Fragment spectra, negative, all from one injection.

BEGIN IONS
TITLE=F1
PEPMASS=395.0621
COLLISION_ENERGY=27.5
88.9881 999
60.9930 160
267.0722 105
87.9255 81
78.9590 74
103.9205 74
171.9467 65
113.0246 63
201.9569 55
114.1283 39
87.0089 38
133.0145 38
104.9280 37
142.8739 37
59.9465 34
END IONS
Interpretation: Not annotated.

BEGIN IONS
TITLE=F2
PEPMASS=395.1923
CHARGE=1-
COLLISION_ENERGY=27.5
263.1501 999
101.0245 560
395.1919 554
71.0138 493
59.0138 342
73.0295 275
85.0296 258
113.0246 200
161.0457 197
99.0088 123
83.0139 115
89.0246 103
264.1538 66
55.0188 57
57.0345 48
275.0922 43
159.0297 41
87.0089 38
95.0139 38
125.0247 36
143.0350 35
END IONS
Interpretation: Ion formula C17H31O10-; adduct and structure open. Likely class: Fatty Acyls. (p = 1.00).

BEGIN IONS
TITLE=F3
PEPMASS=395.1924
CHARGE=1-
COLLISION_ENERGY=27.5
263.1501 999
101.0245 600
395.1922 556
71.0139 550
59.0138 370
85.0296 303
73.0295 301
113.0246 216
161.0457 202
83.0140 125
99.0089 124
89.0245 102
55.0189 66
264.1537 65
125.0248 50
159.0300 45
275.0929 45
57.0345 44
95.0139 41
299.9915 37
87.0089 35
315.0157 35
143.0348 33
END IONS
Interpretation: Assigned ions: 263.1501 C12H23O6-, 101.0245 C4H5O3-. Likely formula C17H32O10 ([M-H]-, ion C17H31O10-). Likely class: Fatty Acyls. (p = 0.99).

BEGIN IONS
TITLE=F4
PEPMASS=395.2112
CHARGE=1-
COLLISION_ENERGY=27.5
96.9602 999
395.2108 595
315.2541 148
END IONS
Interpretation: Likely formula C18H36O7S ([M-H]-, ion C18H35O7S-). (p = 1.00).
Ranked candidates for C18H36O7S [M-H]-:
- 10-hydroxy-9-sulfooxyoctadecanoic acid, CCCCCCCCC(O)C(CCCCCCCC(=O)O)OS(=O)(=O)O (0.09)
- 9-hydroxy-10-sulfooxyoctadecanoic acid, CCCCCCCCC(OS(=O)(=O)O)C(O)CCCCCCCC(=O)O (0.08)
- FA 18:0+2O+SO4, CCCCCCCCC(O)C(O)CCCCCCCC(=O)OS(=O)(=O)O (0.03)
- none of these (0.80)

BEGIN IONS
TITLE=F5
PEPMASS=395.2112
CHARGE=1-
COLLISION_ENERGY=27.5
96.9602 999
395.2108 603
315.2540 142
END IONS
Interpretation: Likely formula C18H36O7S ([M-H]-, ion C18H35O7S-). (p = 1.00).
Ranked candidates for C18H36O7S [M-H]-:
- 10-hydroxy-9-sulfooxyoctadecanoic acid, CCCCCCCCC(O)C(CCCCCCCC(=O)O)OS(=O)(=O)O (0.09)
- 9-hydroxy-10-sulfooxyoctadecanoic acid, CCCCCCCCC(OS(=O)(=O)O)C(O)CCCCCCCC(=O)O (0.08)
- FA 18:0+2O+SO4, CCCCCCCCC(O)C(O)CCCCCCCC(=O)OS(=O)(=O)O (0.03)
- none of these (0.80)

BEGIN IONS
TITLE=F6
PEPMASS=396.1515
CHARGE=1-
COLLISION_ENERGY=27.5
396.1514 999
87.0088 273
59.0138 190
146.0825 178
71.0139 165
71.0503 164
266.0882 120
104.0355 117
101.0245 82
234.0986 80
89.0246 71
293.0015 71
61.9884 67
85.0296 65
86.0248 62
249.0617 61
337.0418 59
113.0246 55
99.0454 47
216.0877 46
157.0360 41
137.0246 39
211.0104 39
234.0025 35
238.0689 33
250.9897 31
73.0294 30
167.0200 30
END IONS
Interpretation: Peaks explained: 146.0825 C6H12NO3-, 87.0088 C3H3O3-, 71.0139 C3H3O2-, 59.0138 C2H3O2-. Ion formula probably C15H26NO11-. (p = 0.60).

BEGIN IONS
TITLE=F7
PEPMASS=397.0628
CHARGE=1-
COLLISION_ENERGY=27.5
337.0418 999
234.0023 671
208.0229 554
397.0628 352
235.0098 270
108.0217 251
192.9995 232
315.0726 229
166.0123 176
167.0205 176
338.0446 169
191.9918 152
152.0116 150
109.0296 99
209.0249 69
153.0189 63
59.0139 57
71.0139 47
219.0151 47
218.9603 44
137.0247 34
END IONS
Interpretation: Level 4: C13H17O14-.

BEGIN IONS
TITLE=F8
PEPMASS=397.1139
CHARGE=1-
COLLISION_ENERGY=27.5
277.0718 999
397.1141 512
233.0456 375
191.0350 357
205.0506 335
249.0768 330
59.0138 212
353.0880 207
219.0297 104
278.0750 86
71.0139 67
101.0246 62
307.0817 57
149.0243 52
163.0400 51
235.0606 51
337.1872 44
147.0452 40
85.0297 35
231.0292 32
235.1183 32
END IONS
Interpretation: Likely formula C18H22O10 ([M-H]-, ion C18H21O10-). (p = 0.97).

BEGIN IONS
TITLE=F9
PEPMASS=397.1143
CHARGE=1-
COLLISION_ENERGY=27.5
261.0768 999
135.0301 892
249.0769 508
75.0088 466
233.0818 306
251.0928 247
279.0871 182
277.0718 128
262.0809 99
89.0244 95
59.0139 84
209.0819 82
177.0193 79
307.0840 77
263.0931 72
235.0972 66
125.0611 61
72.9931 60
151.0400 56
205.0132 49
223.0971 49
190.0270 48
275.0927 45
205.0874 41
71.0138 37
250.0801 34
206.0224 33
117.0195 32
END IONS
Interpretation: Main product ions: 261.0768 C14H13O5-, 135.0301 C4H7O5-. Ion formula probably C18H21O10-. (p = 0.84).

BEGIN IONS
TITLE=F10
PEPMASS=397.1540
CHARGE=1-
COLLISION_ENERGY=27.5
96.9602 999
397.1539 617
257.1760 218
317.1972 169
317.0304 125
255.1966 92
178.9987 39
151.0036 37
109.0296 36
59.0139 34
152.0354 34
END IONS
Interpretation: Fragment formulas: 317.1972 C16H29O6-, 257.1760 C14H25O4-, 255.1966 C15H27O3-, 96.9602 HO4S-. Likely formula C16H30O9S ([M-H]-, ion C16H29O9S-). (p = 0.96).

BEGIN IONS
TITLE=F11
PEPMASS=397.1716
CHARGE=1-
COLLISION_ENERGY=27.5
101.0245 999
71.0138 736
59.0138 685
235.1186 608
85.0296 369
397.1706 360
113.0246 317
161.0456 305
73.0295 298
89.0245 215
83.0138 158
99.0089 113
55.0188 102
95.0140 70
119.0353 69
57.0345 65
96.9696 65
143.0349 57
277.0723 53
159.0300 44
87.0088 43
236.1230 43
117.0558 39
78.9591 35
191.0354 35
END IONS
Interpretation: Ion formula C16H29O11-; adduct and structure open. (p = 1.00).

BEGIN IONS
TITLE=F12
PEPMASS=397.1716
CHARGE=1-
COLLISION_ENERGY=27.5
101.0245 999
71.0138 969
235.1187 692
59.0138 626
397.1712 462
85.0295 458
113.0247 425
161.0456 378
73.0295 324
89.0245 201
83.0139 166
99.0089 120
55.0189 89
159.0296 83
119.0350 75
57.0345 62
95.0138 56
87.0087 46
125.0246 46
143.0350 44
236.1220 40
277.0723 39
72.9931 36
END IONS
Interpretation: Fragments: 101.0245 C4H5O3-, 71.0138 C3H3O2-. Ion formula C16H29O11-; adduct and structure open. (p = 1.00).

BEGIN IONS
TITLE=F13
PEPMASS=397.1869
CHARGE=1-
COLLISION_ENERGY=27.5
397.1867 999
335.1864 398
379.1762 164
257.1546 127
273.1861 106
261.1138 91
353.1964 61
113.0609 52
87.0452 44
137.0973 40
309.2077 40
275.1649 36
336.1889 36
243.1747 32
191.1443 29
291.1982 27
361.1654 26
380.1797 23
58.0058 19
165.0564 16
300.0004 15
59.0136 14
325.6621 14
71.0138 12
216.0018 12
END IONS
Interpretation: Main product ions: 379.1762 C20H27O7-, 335.1864 C19H27O5-, 257.1546 C17H21O2-. Likely formula C20H30O8 ([M-H]-, ion C20H29O8-). (p = 0.98).

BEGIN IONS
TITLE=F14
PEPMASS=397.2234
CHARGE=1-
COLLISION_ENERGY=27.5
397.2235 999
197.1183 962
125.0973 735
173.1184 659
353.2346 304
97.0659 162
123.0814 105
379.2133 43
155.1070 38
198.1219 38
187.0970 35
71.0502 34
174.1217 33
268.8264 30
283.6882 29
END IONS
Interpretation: Likely formula C21H34O7 ([M-H]-, ion C21H33O7-). (p = 0.98).

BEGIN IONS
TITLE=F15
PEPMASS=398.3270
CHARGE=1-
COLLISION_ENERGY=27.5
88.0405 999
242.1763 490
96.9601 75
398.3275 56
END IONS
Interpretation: Ion formula C23H44NO4-; adduct and structure open. (p = 0.95).

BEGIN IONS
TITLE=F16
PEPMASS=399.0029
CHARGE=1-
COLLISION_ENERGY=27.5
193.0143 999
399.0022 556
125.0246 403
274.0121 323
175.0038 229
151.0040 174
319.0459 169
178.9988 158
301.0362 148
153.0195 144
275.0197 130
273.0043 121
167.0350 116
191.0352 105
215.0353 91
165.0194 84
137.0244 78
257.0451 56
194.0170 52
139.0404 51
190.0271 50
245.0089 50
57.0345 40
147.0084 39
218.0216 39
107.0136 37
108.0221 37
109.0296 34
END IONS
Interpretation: Assigned ions: 193.0143 C9H5O5-, 125.0246 C6H5O3-. Likely formula C15H12O11S ([M-H]-, ion C15H11O11S-). (p = 0.97).

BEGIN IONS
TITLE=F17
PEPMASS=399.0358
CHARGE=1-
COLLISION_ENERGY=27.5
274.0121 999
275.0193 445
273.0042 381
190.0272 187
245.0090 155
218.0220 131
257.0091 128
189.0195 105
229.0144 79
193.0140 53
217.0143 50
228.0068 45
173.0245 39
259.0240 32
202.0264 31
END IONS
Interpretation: Formula only (level 4): ion C19H11O10-; adduct uncertain.

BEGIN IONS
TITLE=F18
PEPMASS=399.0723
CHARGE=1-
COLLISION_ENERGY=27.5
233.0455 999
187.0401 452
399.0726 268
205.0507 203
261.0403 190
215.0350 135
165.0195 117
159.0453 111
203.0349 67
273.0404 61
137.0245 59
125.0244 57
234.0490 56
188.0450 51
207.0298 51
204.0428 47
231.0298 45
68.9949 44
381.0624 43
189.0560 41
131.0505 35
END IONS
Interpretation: Likely formula C20H16O9 ([M-H]-, ion C20H15O9-). (p = 1.00).
Ranked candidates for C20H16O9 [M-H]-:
- Theaflagallin, O=c1cc(C2Oc3cc(O)cc(O)c3CC2O)cc2cc(O)c(O)c(O)c2c1O (0.35)
- O=c1ccc2c(C3Oc4cc(O)cc(O)c4CC3O)cc(O)c(O)c2c(O)c1O (0.12)
- O=C(Cc1cc(O)c(O)c(O)c1)c1ccc(O)c(-c2cc(O)c(O)c(O)c2)c1O (0.04)
- none of these (0.49)

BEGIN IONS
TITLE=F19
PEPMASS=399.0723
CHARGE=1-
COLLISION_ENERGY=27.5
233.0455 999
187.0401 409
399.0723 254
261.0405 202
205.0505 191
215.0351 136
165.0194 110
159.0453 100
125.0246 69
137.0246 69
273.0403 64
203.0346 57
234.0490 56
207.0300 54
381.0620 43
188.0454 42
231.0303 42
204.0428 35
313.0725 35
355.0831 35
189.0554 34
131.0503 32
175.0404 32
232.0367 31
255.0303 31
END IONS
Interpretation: Main product ions: 261.0405 C13H9O6-, 233.0455 C12H9O5-, 187.0401 C11H7O3-. Likely formula C20H16O9 ([M-H]-, ion C20H15O9-). (p = 1.00).
Ranked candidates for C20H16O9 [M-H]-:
- Theaflagallin, O=c1cc(C2Oc3cc(O)cc(O)c3CC2O)cc2cc(O)c(O)c(O)c2c1O (0.35)
- O=c1ccc2c(C3Oc4cc(O)cc(O)c4CC3O)cc(O)c(O)c2c(O)c1O (0.12)
- O=C(Cc1cc(O)c(O)c(O)c1)c1ccc(O)c(-c2cc(O)c(O)c(O)c2)c1O (0.04)
- none of these (0.49)

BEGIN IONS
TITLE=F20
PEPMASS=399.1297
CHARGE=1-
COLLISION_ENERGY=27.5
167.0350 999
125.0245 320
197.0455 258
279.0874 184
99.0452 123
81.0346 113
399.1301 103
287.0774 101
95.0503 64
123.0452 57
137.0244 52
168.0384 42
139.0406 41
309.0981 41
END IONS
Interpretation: Likely formula C18H24O10 ([M-H]-, ion C18H23O10-). (p = 0.98).

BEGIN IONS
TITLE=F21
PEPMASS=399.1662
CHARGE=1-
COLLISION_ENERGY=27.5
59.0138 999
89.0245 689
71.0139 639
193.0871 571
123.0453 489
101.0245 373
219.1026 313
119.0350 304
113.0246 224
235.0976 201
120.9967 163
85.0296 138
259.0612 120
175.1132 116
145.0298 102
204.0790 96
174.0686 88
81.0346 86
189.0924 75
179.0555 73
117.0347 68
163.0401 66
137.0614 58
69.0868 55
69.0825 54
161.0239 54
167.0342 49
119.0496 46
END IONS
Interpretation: Peaks explained: 89.0245 C3H5O3-, 59.0138 C2H3O2-. Likely formula C19H28O9 ([M-H]-, ion C19H27O9-). (p = 0.92).

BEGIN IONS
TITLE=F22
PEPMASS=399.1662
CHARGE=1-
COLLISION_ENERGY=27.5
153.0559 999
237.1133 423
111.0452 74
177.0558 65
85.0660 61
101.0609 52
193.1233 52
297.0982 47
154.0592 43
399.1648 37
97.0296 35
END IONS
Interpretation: Likely formula C19H28O9 ([M-H]-, ion C19H27O9-). (p = 0.97).
Ranked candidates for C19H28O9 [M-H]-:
- Cc1c(O)c(C)c(OC2OC(CO)C(O)C(O)C2O)c(C(=O)CC(C)C)c1O (0.24)
- Cc1c(O)c(C(=O)CC(C)C)c(O)c(C)c1OC1OC(CO)C(O)C(O)C1O (in silico) (0.03)
- none of these (0.73)

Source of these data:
Source given for the study: Callistemon rigidus
Mass spectrometer: Q Exactive
Title: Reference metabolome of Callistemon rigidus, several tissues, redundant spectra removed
